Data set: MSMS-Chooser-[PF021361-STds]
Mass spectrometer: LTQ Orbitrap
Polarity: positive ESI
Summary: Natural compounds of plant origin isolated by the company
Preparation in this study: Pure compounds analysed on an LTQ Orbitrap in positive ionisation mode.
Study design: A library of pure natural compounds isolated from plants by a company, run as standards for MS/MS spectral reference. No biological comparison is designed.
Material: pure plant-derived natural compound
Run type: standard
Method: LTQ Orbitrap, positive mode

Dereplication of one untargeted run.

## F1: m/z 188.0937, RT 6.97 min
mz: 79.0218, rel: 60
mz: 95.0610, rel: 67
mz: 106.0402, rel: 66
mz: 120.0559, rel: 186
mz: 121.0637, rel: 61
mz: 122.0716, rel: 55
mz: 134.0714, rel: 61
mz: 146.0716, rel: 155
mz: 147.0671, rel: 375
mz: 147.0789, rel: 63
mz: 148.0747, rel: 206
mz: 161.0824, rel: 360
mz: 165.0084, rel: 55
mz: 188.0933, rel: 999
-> Composition C9H10N5+; not identified further. Estimated probability 0.98.
Fragment ions: 95.0610 = C5H7N2+ (loss of C4H3N3); 106.0402 = C5H4N3+ (loss of C4H6N2); 120.0559 = C6H6N3+ (loss of C3H4N2); 122.0716 = C6H8N3+ (loss of C3H2N2); 134.0714 = C7H8N3+ (loss of C2H2N2); 146.0716 = C8H8N3+ (loss of CH2N2); 147.0671 = C7H7N4+ (loss of C2H3N); 161.0824 = C8H9N4+ (loss of HCN); 188.0933 = C9H10N5+ (precursor)

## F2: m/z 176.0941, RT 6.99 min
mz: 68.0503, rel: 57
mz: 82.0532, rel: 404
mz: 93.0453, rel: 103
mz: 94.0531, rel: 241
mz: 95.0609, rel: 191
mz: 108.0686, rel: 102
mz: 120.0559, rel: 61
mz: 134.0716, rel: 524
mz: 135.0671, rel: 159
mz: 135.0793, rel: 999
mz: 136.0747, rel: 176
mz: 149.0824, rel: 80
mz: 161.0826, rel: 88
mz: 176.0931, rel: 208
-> Composition C8H10N5+; not identified further. Estimated probability 0.99.
Fragment ions: 68.0503 = C4H6N+ (loss of C4H4N4); 93.0453 = C5H5N2+ (loss of C3H5N3); 95.0609 = C5H7N2+ (loss of C3H3N3); 120.0559 = C6H6N3+ (loss of C2H4N2); 134.0716 = C7H8N3+ (loss of CH2N2); 135.0671 = C6H7N4+ (loss of C2H3N); 149.0824 = C7H9N4+ (loss of HCN); 176.0931 = C8H10N5+ (precursor)

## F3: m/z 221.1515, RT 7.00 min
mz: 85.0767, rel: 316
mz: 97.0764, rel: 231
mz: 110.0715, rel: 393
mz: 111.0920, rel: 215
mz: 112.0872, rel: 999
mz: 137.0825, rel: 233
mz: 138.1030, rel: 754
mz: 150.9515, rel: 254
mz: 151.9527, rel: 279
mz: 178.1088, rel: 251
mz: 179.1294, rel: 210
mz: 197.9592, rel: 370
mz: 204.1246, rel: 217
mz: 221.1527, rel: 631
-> Likely formula C10H16N6 ([M+H]+, ion C10H17N6+). Estimated probability 0.95.
Fragment ions: 85.0767 = C4H9N2+ (loss of C6H8N4); 97.0764 = C5H9N2+ (loss of C5H8N4); 110.0715 = C5H8N3+ (loss of C5H9N3); 111.0920 = C6H11N2+ (loss of C4H6N4); 112.0872 = C5H10N3+ (loss of C5H7N3); 137.0825 = C6H9N4+ (loss of C4H8N2); 138.1030 = C7H12N3+ (loss of C3H5N3); 178.1088 = C8H12N5+ (loss of C2H5N); 179.1294 = C9H15N4+ (loss of CH2N2); 204.1246 = C10H14N5+ (loss of NH3); 221.1527 = C10H17N6+ (precursor)

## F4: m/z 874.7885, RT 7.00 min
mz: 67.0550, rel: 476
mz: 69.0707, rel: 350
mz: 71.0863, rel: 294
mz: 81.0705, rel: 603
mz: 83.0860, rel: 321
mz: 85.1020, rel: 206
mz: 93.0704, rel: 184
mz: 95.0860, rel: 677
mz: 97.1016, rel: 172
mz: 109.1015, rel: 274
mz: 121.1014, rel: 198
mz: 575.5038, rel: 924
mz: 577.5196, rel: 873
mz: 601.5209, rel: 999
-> triacylglycerol; TG 52:3; C55H100O6; [M+NH4]+. Sum composition; the individual chains are not resolved.
Fragment ions: 67.0550 = C5H7+; 69.0707 = C5H9+; 71.0863 = C5H11+; 81.0705 = C6H9+; 83.0860 = C6H11+; 85.1020 = C6H13+; 93.0704 = C7H9+; 95.0860 = C7H11+; 97.1016 = C7H13+; 109.1015 = C8H13+; 121.1014 = C9H13+; 575.5038 = C37H67O4+; 577.5196 = C37H69O4+; 601.5209 = C39H69O4+

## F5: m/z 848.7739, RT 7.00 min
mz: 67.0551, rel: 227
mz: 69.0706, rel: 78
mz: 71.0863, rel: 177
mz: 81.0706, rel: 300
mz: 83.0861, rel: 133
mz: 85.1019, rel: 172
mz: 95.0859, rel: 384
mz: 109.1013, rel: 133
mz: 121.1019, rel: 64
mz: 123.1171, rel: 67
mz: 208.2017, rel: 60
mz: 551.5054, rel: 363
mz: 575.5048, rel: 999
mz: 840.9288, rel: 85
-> Level 3: TG 50:2 | C53H98O6 | [M+NH4]+. Only the total of carbons and double bonds is known.
Fragment ions: 67.0551 = C5H7+; 69.0706 = C5H9+; 71.0863 = C5H11+; 81.0706 = C6H9+; 83.0861 = C6H11+; 85.1019 = C6H13+; 95.0859 = C7H11+; 109.1013 = C8H13+; 121.1019 = C9H13+; 123.1171 = C9H15+; 551.5054 = C35H67O4+; 575.5048 = C37H67O4+
